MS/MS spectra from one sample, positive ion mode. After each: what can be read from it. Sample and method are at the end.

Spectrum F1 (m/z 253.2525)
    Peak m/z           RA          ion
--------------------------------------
     55.0551            8      C4H7+
     57.0707           67      C4H9+
     67.0550           22      C5H7+
     69.0706           15      C5H9+
     71.0863          100     C5H11+
     73.0654            6     C4H9O+
     81.0705           49      C6H9+
     83.0862           19     C6H11+
     85.1020            5     C6H13+
     95.0861           30     C7H11+
     97.1017           16     C7H13+
     99.0810           16    C6H11O+
    109.1016           26     C8H13+
    111.1173            5     C8H15+
    123.1173           21     C9H15+
    137.1326            8    C10H17+
    141.1274           46    C9H17O+
    253.2529           24  precursor
Result: The ion is C17H33O+. Likely class: Fatty Acyls. Estimated probability 1.00. Observed at 484 s.

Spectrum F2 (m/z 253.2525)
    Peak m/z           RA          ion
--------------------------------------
     55.0552           10      C4H7+
     57.0707           14      C4H9+
     67.0551           13      C5H7+
     69.0708           21      C5H9+
     71.0863          100     C5H11+
     81.0707           26      C6H9+
     83.0862           19     C6H11+
     85.0653            7     C5H9O+
     85.1017            8     C6H13+
     95.0861           32     C7H11+
     97.1016           17     C7H13+
     99.0810           69    C6H11O+
    109.1016           25     C8H13+
    113.0965            6    C7H13O+
    123.1169            8     C9H15+
    127.1127            7    C8H15O+
    235.2420            9 C17H31+ loss of H2O
    253.2532           14  precursor
Result: The ion is C17H33O+. Estimated probability 1.00. Observed at 422 s.

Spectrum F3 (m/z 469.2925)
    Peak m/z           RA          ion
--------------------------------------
     57.0345            4
     71.0863            6     C5H11+
     81.0706            4      C6H9+
     83.0863            9     C6H11+
     95.0861            6     C7H11+
     97.1018            8     C7H13+
     98.9847           55     H4O4P+
    109.1018            6     C8H13+
    109.1121            5
    111.1170            6     C8H15+
    133.9415            4
    134.9233            5
    155.0104          100   C3H8O5P+
    173.0212           12  C3H10O6P+
    229.0466           10
    277.7200            4
    341.3593            5
    429.2992           11
Result: Lipid LPG O-16:1 (C22H45O8P, [M+H]+); chains and positions are not fixed. Estimated probability 0.91. Observed at 400 s.

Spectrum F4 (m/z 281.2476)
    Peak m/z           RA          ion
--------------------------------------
     55.0551           30      C4H7+
     57.0707           35      C4H9+
     67.0551           31      C5H7+
     69.0707           64      C5H9+
     71.0863          100     C5H11+
     81.0705           46      C6H9+
     83.0863           57     C6H11+
     85.1019           12     C6H13+
     95.0862           62     C7H11+
     97.1018           47     C7H13+
     99.0810           57    C6H11O+
    107.0861           14     C8H11+
    109.1019           28     C8H13+
    121.1018           13     C9H13+
    123.1175           15     C9H15+
    147.1170           13    C11H15+
    245.2274           12 C18H29+ loss of 2 H2O
    281.2488           13  precursor
Result: The ion is C18H33O2+. Likely class: Fatty Acyls. Estimated probability 1.00. Observed at 483 s.

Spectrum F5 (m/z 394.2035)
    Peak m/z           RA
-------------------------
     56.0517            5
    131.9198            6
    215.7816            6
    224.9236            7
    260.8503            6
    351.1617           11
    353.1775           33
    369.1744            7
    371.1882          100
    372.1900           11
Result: Unassigned. Observed at 428 s.

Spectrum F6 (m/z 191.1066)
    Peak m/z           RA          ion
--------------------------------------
     81.0705            7      C6H9+
     93.0704            6 C7H9+ loss of C5H6O2
     95.0862           13 C7H11+ loss of C5H4O2
    107.0858            6 C8H11+ loss of C4H4O2
    109.1014           10 C8H13+ loss of C4H2O2
    111.0444            7 C6H7O2+ loss of C6H8
    121.1015            8 C9H13+ loss of C3H2O2
    135.0804            6 C9H11O+ loss of C3H4O
    135.1166           10 C10H15+ loss of C2O2
    145.1015            7 C11H13+ loss of CH2O2
    149.1328            3
    163.1118           13 C11H15O+ loss of CO
    167.0555            4
    169.0348            3
    173.0963            8 C12H13O+ loss of H2O
    173.1327            4
    176.0835           10 C11H12O2+•
    191.1069          100  precursor
Result: The ion is C12H15O2+. Estimated probability 1.00. Observed at 406 s.

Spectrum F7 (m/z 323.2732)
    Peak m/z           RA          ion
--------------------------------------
     81.0705            6      C6H9+
     95.0859            8     C7H11+
    107.0858            6     C8H11+
    109.1017            7     C8H13+
    119.0859            6     C9H11+
    135.1169            7    C10H15+
    145.1017            8    C11H13+
    147.1165            6    C11H15+
    159.1170           11    C12H15+
    161.1326            5    C12H17+
    187.1483            9    C14H19+
    201.1636            5    C15H21+
    213.1633           11    C16H21+
    215.1794            6    C16H23+
    227.1795            9 C17H23+ loss of C7H12
    241.1946            5 C18H25+ loss of C6H10
    253.1950            5 C19H25+ loss of C5H10
    323.2734          100  precursor
Result: The ion is C24H35+. Estimated probability 0.94. Observed at 475 s.

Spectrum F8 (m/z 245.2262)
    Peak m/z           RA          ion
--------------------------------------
     57.0707           11      C4H9+
     67.0550           13      C5H7+
     81.0705           19      C6H9+
     91.0549           25      C7H7+
     93.0703           11      C7H9+
     95.0860           23     C7H11+
    105.0704           19      C8H9+
    107.0860           16     C8H11+
    109.1016            8     C8H13+
    119.0859           38     C9H11+
    121.1014           16     C9H13+
    133.1013           47    C10H13+
    147.1170           29 C11H15+ loss of C7H14
    161.1336           31 C12H17+ loss of C6H12
    163.1478            9 C12H19+ loss of C6H10
    175.1485           14 C13H19+ loss of C5H10
    189.1635           11 C14H21+ loss of C4H8
    245.2265          100  precursor
Result: The ion is C18H29+. Estimated probability 1.00. Observed at 426 s.
Structure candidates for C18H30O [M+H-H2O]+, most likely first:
  0.44 octadeca-7,9,12,15-tetraen-6-ol, CCC=CCC=CCC=CC=CC(O)CCCCC
  0.06 octadeca-3,6,10,12-tetraen-9-ol, CCC=CCC=CCC(O)C=CC=CCCCCC
  0.04 octadeca-4,6,9,12-tetraen-3-ol, CCCCCC=CCC=CCC=CC=CC(O)CC
  0.46 something else

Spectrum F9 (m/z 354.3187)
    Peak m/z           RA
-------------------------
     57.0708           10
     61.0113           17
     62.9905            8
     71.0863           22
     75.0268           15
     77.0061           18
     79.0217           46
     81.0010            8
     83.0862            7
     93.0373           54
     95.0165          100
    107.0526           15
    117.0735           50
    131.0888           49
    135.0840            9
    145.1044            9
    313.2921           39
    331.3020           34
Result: Unassigned. Observed at 511 s.

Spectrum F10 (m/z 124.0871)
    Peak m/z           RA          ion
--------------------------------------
     83.0611            7 C4H7N2+ loss of C2H3N
    107.0609            6 C6H7N2+ loss of NH3
    124.0871          100  precursor
Result: The ion is C6H10N3+. Estimated probability 1.00. Observed at 696 s.

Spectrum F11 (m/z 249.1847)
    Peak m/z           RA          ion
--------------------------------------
     79.0548           10      C6H7+
     81.0705           25      C6H9+
     83.0863            9     C6H11+
     93.0705           28      C7H9+
     95.0860           35     C7H11+
    107.0860           36     C8H11+
    109.1019           18     C8H13+
    119.0860           14     C9H11+
    121.1014           37     C9H13+
    133.1015           18    C10H13+
    135.0805           13    C9H11O+
    135.1170           91    C10H15+
    149.1325           10    C11H17+
    189.1640           28 C14H21+ loss of C2H4O2
    193.1232            9 C12H17O2+ loss of C4H8
    213.1635           16 C16H21+ loss of 2 H2O
    231.1736           18
    249.1851          100  precursor
Result: The ion is C16H25O2+. Estimated probability 1.00. Observed at 405 s.

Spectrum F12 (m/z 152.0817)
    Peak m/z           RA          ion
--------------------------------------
     69.0454            5 C3H5N2+ loss of C4H5NO
     70.0659            4
     83.0610           12 C4H7N2+ loss of C3H3NO
     88.0050           13
     91.9383            4
     97.0100            8
    107.0605            4 C6H7N2+ loss of CH3NO
    109.0767           13 C6H9N2+ loss of HNCO
    110.0717          100 C5H8N3+ loss of C2H2O
    111.0205            7
    111.0557           10 C5H7N2O+ loss of C2H3N
    122.0837            5
    124.0871           72 C6H10N3+ loss of CO
    135.0555           18 C7H7N2O+ loss of NH3
    136.0991            5
    152.0821           59  precursor
Result: The ion is C7H10N3O+. Estimated probability 1.00. Observed at 704 s.

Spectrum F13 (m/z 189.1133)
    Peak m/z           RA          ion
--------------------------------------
     66.0346            5     C4H4N+
     80.9487            2
    107.0608           30 C6H7N2+ loss of C4H6N2
    128.8289            2
    147.0532            3
    148.0871           44 C8H10N3+ loss of C2H3N
    149.0709            4
    149.0814            2
    166.0980            2
    172.0869           21 C10H10N3+ loss of NH3
    173.0821            3 C9H9N4+ loss of CH4
    189.1140          100  precursor
Result: The ion is C10H13N4+. Estimated probability 0.99. Observed at 707 s.

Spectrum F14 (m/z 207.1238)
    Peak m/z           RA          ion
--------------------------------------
     83.0610           22    C4H7N2+
    115.9646           27
    124.0872           36 C6H10N3+ loss of C4H5NO
    125.0711            5 C6H9N2O+ loss of C4H6N2
    133.9747           11
    148.0870           34 C8H10N3+ loss of C2H5NO
    149.0601            3
    149.0709            6 C8H9N2O+ loss of C2H6N2
    165.0776            3
    165.1137          100 C8H13N4+ loss of C2H2O
    165.8927            3
    166.0976           37 C8H12N3O+ loss of C2H3N
    166.1178            5
    167.0817            4
    184.0019            4
    190.0980            6 C10H12N3O+ loss of NH3
    203.9351            3
    207.1244           31  precursor
Result: The ion is C10H15N4O+. Estimated probability 0.95. Observed at 705 s.

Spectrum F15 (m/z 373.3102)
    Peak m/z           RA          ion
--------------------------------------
     81.0706           70      C6H9+
     93.0705           28      C7H9+
     95.0861           90     C7H11+
    107.0860           55     C8H11+
    109.1016           68     C8H13+
    121.1015           72     C9H13+
    123.1172           23     C9H15+
    133.1013           22    C10H13+
    135.1170          100    C10H15+
    147.1171           22    C11H15+
    149.1326           80    C11H17+
    161.1328           23    C12H17+
    163.1483           43    C12H19+
    177.1276           32   C12H17O+
    189.1642           25    C14H21+
    209.1538           23  C13H21O2+
    323.2743           22 C24H35+ loss of CH6O2
    373.3103           94  precursor
Result: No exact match. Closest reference: Lithocholic acid, CC(CCC(=O)O)C1CCC2C3CCC4CC(O)CCC4(C)C3CCC12C ([M+H-H2O]+ 359.2945), shifted by +14.0157 (+CH2). Ion formula C25H41O2+. Probably one more CH2 (methylated form or homolog); the site is not known. Observed at 473 s.

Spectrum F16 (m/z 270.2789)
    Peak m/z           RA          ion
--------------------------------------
     57.0707           19      C4H9+
     66.0008            7
     71.0863           30     C5H11+
     81.0706            8      C6H9+
    158.1541           31   C9H20NO+
    270.2793          100  precursor
Result: C17H36NO+; most likely C17H35NO as [M+H]+. No structure assigned. Estimated probability 0.96. Observed at 469 s.
Structure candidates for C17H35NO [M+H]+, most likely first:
  0.28 N,N-bis(2-ethylhexyl)formamide, CCCCC(CC)CN(C=O)CC(CC)CCCC
  0.06 N,N-dioctylformamide, CCCCCCCCN(C=O)CCCCCCCC
  0.04 N-octylnonanamide, CCCCCCCCNC(=O)CCCCCCCC
  0.62 something else

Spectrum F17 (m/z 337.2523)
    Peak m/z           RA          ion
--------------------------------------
     81.0706            5      C6H9+
     95.0859            7     C7H11+
    107.0861            6     C8H11+
    121.1015            9     C9H13+
    133.1010            7    C10H13+
    157.1017            6    C12H13+
    159.1173            8    C12H15+
    211.1487            7    C16H19+
    213.1640           15    C16H21+
    223.1478            9    C17H19+
    225.1644            5    C17H21+
    227.1430            7   C16H19O+
    227.1791            6    C17H23+
    241.1596            5 C17H21O+ loss of C7H12
    267.2106           10 C20H27+ loss of C4H6O
    279.2113            6 C21H27+ loss of C3H6O
    319.2423           22 C24H31+ loss of H2O
    337.2526          100  precursor
Result: The ion is C24H33O+. Estimated probability 0.99. Observed at 408 s.

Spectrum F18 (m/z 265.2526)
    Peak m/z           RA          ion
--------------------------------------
     55.0550           26      C4H7+
     57.0707           29      C4H9+
     67.0549           23      C5H7+
     69.0706           58      C5H9+
     71.0862           17     C5H11+
     81.0705           57      C6H9+
     83.0862           64     C6H11+
     93.0703           19      C7H9+
     95.0860           65     C7H11+
     97.1018           54     C7H13+
    109.1015           39     C8H13+
    111.1171           18     C8H15+
    121.1015           31     C9H13+
    135.1168           44    C10H15+
    149.1322           28    C11H17+
    163.1487           17    C12H19+
    247.2415           47 C18H31+ loss of H2O
    265.2527          100  precursor
Result: C18H33O+; most likely C18H34O2 as [M+H-H2O]+. No structure assigned. Likely class: Fatty Acyls. Estimated probability 0.93. Observed at 419 s.

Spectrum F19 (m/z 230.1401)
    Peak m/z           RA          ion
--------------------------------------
     58.0662            3     C3H8N+
     82.0657            3     C5H8N+
    124.0871            7   C6H10N3+
    148.0874           13 C8H10N3+ loss of C4H6N2
    160.0607            2
    182.2040            3
    189.1137            5 C10H13N4+ loss of C2H3N
    230.1402          100  precursor
Result: The ion is C12H16N5+. Likely class: Diazines. Estimated probability 0.99. Observed at 499 s.

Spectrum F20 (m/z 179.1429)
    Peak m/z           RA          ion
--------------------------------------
     56.9656           11
     67.0550           72      C5H7+
     81.0705           96 C6H9+ loss of C6H10O
     91.0548           18 C7H7+ loss of C5H12O
     93.0701           18 C7H9+ loss of C5H10O
     95.0860           77 C7H11+ loss of C5H8O
    105.0703           19 C8H9+ loss of C4H10O
    107.0863           12 C8H11+ loss of C4H8O
    109.1018           26 C8H13+ loss of C4H6O
    119.0496           32
    119.0858           25 C9H11+ loss of C3H8O
    121.1017           15 C9H13+ loss of C3H6O
    123.1171           13 C9H15+ loss of C3H4O
    133.1013           19 C10H13+ loss of C2H6O
    135.1170           29 C10H15+ loss of C2H4O
    155.9747           22
    161.1326           79 C12H17+ loss of H2O
    179.1429          100  precursor
Result: The ion is C12H19O+. Estimated probability 1.00. Observed at 427 s.

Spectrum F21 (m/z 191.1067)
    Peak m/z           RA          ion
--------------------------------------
    111.0444            6 C6H7O2+ loss of C6H8
    135.1169            8 C10H15+ loss of C2O2
    144.0384            5
    163.1120           13 C11H15O+ loss of CO
    191.1068          100  precursor
Result: The ion is C12H15O2+. Estimated probability 0.99. Observed at 441 s.
Structure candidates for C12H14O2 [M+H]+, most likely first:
  0.24 3-butyl-3H-1-benzofuran-2-one, CCCCC1C(=O)Oc2ccccc21
  0.11 3,3,7-trimethyl-2H-1-benzofuran-5-carbaldehyde, Cc1cc(C=O)cc2c1OCC2(C)C
  0.07 4-methoxy-8a-methyl-2,3-dihydroazulen-1-one, COC1=C2CCC(=O)C2(C)C=CC=C1
  0.03 2,2,7-trimethyl-3H-1-benzofuran-5-carbaldehyde, Cc1cc(C=O)cc2c1OC(C)(C)C2
  0.55 something else

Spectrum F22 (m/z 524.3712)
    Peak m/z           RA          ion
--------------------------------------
     54.0246            3
     86.0970           22    C5H12N+
    104.1076           78   C5H14NO+
    125.0002            5   C2H6O4P+
    140.9989            4
    154.9154            4
    163.0514            4  C6H12O3P+
    184.0736          100 C5H15NO4P+
    281.0017            4
    304.8746            5
    334.9479            4
    402.0952            5
    524.3708           14  precursor
Result: LPC 18:0, C26H54NO7P, [M+H]+; lysophosphatidylcholine by its class-specific fragments. Observed at 413 s.

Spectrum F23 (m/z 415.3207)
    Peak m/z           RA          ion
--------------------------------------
     55.0551            7      C4H7+
     81.0707           18      C6H9+
     83.0863            8     C6H11+
     95.0861           11     C7H11+
     97.1016           11     C7H13+
    107.0861           13     C8H11+
    109.1016           15     C8H13+
    119.0860            7     C9H11+
    121.1016           10     C9H13+
    135.1165            9    C10H15+
    137.0599          100    C8H9O2+
    149.1321            8    C11H17+
    161.0972            9   C11H13O+
    163.0754           46  C10H11O2+
    177.0912           77  C11H13O2+
    191.1066           58  C12H15O2+
    373.3104           14 C25H41O2+ loss of C2H2O
    415.3213           12  precursor
Result: The ion is C27H43O3+. Estimated probability 1.00. Observed at 473 s.

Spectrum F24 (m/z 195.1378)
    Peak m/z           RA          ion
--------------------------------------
     79.0549            6      C6H7+
     81.0706           31      C6H9+
     93.0704           26      C7H9+
     95.0860           13     C7H11+
    107.0859           16 C8H11+ loss of C4H8O2
    113.9644            7
    119.0859            5 C9H11+ loss of C3H8O2
    121.1015           29 C9H13+ loss of C3H6O2
    131.9744            5
    133.1015           10 C10H13+ loss of C2H6O2
    135.0443           12
    135.1170          100 C10H15+ loss of C2H4O2
    136.1204            6
    149.1327           10 C11H17+ loss of CH2O2
    159.1172           12 C12H15+ loss of 2 H2O
    163.1120            6 C11H15O+ loss of CH4O
    177.1275           26 C12H17O+ loss of H2O
    195.1380           18  precursor
Result: C12H19O2+; most likely C12H18O2 as [M+H]+. No structure assigned. Estimated probability 0.94. Observed at 402 s.

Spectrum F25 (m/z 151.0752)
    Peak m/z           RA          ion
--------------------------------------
     62.9200            3
     67.0550           12 C5H7+ loss of C4H4O2
     68.9435            6
     77.0381            3 C6H5+ loss of C3H6O2
     78.0051            3
     81.0707            6 C6H9+ loss of C3H2O2
     88.0047            4
     93.0453            3
     95.0861           26 C7H11+ loss of C2O2
    105.0703            7 C8H9+ loss of CH2O2
    109.0762            8
    109.1021            4
    110.0212            3
    110.0715            4
    110.0841            4
    112.9042            3
    123.0807           36 C8H11O+ loss of CO
    151.0755          100  precursor
Result: The ion is C9H11O2+. Estimated probability 0.99. Observed at 490 s.

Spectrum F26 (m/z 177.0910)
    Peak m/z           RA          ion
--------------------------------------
     58.0660            7
     91.0548            8 C7H7+ loss of C4H6O2
     95.0859            6 C7H11+ loss of C4H2O2
     96.1182            3
    107.0859            6 C8H11+ loss of C3H2O2
    115.0874            3
    119.0496           26 C8H7O+ loss of C3H6O
    121.0651           11 C8H9O+ loss of C3H4O
    121.1018            8 C9H13+ loss of C2O2
    134.8783            3
    149.0960           20 C10H13O+ loss of CO
    159.0807            4 C11H11O+ loss of H2O
    177.0911          100  precursor
Result: The ion is C11H13O2+. Estimated probability 1.00. Observed at 424 s.

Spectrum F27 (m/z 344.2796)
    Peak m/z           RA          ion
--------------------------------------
     68.9036            6
     72.9396            6
     76.0401          100   C2H6NO2+
     81.0705            8      C6H9+
     83.0861           11     C6H11+
     93.0703            7      C7H9+
     95.0863            8     C7H11+
     97.1020            6     C7H13+
    107.0859            9     C8H11+
    109.1015            9     C8H13+
    121.1017           12     C9H13+
    123.1178            8     C9H15+
    153.1640            6    C11H21+
    241.2286            7
    326.2694           20 C19H36NO3+ loss of H2O
Result: The ion is C19H38NO4+. Likely class: Carboxylic acids and derivatives. Estimated probability 1.00. Observed at 406 s.

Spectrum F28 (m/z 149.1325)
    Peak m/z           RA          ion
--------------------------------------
     55.0551            5 C4H7+ loss of C7H10
     67.0550            5 C5H7+ loss of C6H10
     67.9357            7
     69.0704            7 C5H9+ loss of C6H8
     77.9553            4
     79.0549           15 C6H7+ loss of C5H10
     81.0705           36 C6H9+ loss of C5H8
     83.0862            6 C6H11+ loss of C5H6
     91.0549            5 C7H7+ loss of C4H10
     93.0705           58 C7H9+ loss of C4H8
    105.0704            4 C8H9+ loss of C3H8
    107.0861           43 C8H11+ loss of C3H6
    121.0288           14
    121.1014           19 C9H13+ loss of C2H4
    126.9720            9
    140.9510            8
    144.9827            6
    149.1325          100  precursor
Result: The ion is C11H17+. Estimated probability 1.00. Observed at 467 s.

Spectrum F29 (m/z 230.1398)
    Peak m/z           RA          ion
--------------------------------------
     72.9698            2
    107.0604            2    C6H7N2+
    124.0872            8   C6H10N3+
    128.0843            4
    148.0871           10 C8H10N3+ loss of C4H6N2
    189.1136            5 C10H13N4+ loss of C2H3N
    230.1402          100  precursor
Result: The ion is C12H16N5+. Likely class: Diazines. Estimated probability 1.00. Observed at 469 s.

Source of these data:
Species: Rattus norvegicus
MS platform: Q Exactive
Sample metadata: extract: methanol-water methanol-water (1:1); material: feces; time: time point 3; treatment: prebiotic diet (GOS and polydextrose); strain: Sprague Dawley; sleep: sleep deprivation; method: C18 reverse phase, positive mode, Q Exactive; latitude and longitude as deposited: 42.06 N, 87.67 W
Project: ONR Primary - Stool and Plasma
Keywords: ONR, GNPS, Metabolomics, Rat, Feces, Blood
